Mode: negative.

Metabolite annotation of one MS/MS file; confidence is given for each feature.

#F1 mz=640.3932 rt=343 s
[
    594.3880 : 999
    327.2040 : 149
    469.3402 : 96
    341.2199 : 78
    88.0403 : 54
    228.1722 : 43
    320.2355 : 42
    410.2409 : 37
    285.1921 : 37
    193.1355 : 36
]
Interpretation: Composition C31H54N5O9-; not identified further. Likely class: Peptidomimetics. (p = 1.00).
Peaks:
- 88.0403 = C3H6NO2-
- 228.1722 = C11H22N3O2-
- 320.2355 = C18H30N3O2-
- 327.2040 = C15H27N4O4-
- 341.2199 = C16H29N4O4-
- 469.3402 = C24H45N4O5-
- 594.3880 = C30H52N5O7-

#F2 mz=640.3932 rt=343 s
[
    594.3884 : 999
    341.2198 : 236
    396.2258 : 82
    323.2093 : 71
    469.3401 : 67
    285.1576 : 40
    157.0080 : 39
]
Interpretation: Composition C31H54N5O9-; not identified further. Likely class: Peptidomimetics. (p = 1.00).
Peaks:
- 285.1576 = C12H21N4O4-
- 323.2093 = C16H27N4O3-
- 341.2198 = C16H29N4O4-
- 396.2258 = C18H30N5O5-
- 469.3401 = C24H45N4O5-
- 594.3884 = C30H52N5O7-

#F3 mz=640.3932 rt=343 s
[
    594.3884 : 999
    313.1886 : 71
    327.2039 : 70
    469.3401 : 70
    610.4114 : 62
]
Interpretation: Composition C31H54N5O9-; not identified further. Likely class: Peptidomimetics. (p = 0.99).
Peaks:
- 313.1886 = C14H25N4O4-
- 327.2039 = C15H27N4O4-
- 469.3401 = C24H45N4O5-
- 594.3884 = C30H52N5O7-

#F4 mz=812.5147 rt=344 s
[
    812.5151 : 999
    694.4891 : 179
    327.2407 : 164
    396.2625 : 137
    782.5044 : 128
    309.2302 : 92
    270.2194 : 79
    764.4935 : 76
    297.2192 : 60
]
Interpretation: Unassigned.

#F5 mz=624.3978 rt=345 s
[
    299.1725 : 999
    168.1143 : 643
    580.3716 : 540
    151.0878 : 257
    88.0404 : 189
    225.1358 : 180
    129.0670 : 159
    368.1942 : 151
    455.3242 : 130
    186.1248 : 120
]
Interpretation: Ion C31H54N5O8-, likely [M-H]- of C31H55N5O8; structure open. (p = 0.98).
Peaks:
- 88.0404 = C3H6NO2-
- 129.0670 = C5H9N2O2-
- 151.0878 = C8H11N2O-
- 168.1143 = C8H14N3O-
- 186.1248 = C8H16N3O2-
- 225.1358 = C10H17N4O2-
- 299.1725 = C13H23N4O4-
- 368.1942 = C16H26N5O5-
- 455.3242 = C23H43N4O5-
- 580.3716 = C29H50N5O7-

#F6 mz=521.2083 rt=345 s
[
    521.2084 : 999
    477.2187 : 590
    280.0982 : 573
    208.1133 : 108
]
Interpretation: Ion C32H29N2O5-, likely [M-H]- of C32H30N2O5; structure open. (p = 0.98).
Chance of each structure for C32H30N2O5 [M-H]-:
- Chaetoglobinol A, CC(C)=CCc1ccc2[nH]cc(C3=C(O)C(=O)C(O)(c4c[nH]c5ccc(CC=C(C)C)cc45)C(=O)C3=O)c2c1 (0.13)
- Chaetoglobinol B, CC(C)=CCc1ccc2c(C3(O)C(=O)C(=O)C(c4c[nH]c5ccc(CC=C(C)C)cc45)=C(O)C3=O)c[nH]c2c1 (0.04)
- none of these (0.83)
Peaks:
- 208.1133 = C15H14N-
- 280.0982 = C17H14NO3-
- 477.2187 = C31H29N2O3-
- 521.2084 = C32H29N2O5- precursor

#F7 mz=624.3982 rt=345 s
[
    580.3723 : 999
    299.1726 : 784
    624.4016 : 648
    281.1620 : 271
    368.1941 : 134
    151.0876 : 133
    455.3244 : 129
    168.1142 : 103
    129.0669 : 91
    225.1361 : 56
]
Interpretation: Ion C31H54N5O8-, likely [M-H]- of C31H55N5O8; structure open. (p = 0.98).
Peaks:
- 129.0669 = C5H9N2O2-
- 151.0876 = C8H11N2O-
- 168.1142 = C8H14N3O-
- 225.1361 = C10H17N4O2-
- 281.1620 = C13H21N4O3-
- 299.1726 = C13H23N4O4-
- 368.1941 = C16H26N5O5-
- 455.3244 = C23H43N4O5-
- 580.3723 = C29H50N5O7-
- 624.4016 = C31H54N5O8- precursor

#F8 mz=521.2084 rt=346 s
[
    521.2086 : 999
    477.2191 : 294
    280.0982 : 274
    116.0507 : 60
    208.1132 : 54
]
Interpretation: Ion C32H29N2O5-, likely [M-H]- of C32H30N2O5; structure open. (p = 0.98).
Chance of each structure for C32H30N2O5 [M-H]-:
- Chaetoglobinol A, CC(C)=CCc1ccc2[nH]cc(C3=C(O)C(=O)C(O)(c4c[nH]c5ccc(CC=C(C)C)cc45)C(=O)C3=O)c2c1 (0.13)
- Chaetoglobinol B, CC(C)=CCc1ccc2c(C3(O)C(=O)C(=O)C(c4c[nH]c5ccc(CC=C(C)C)cc45)=C(O)C3=O)c[nH]c2c1 (0.04)
- none of these (0.83)
Peaks:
- 116.0507 = C8H6N-
- 208.1132 = C15H14N-
- 280.0982 = C17H14NO3-
- 477.2191 = C31H29N2O3-
- 521.2086 = C32H29N2O5- precursor
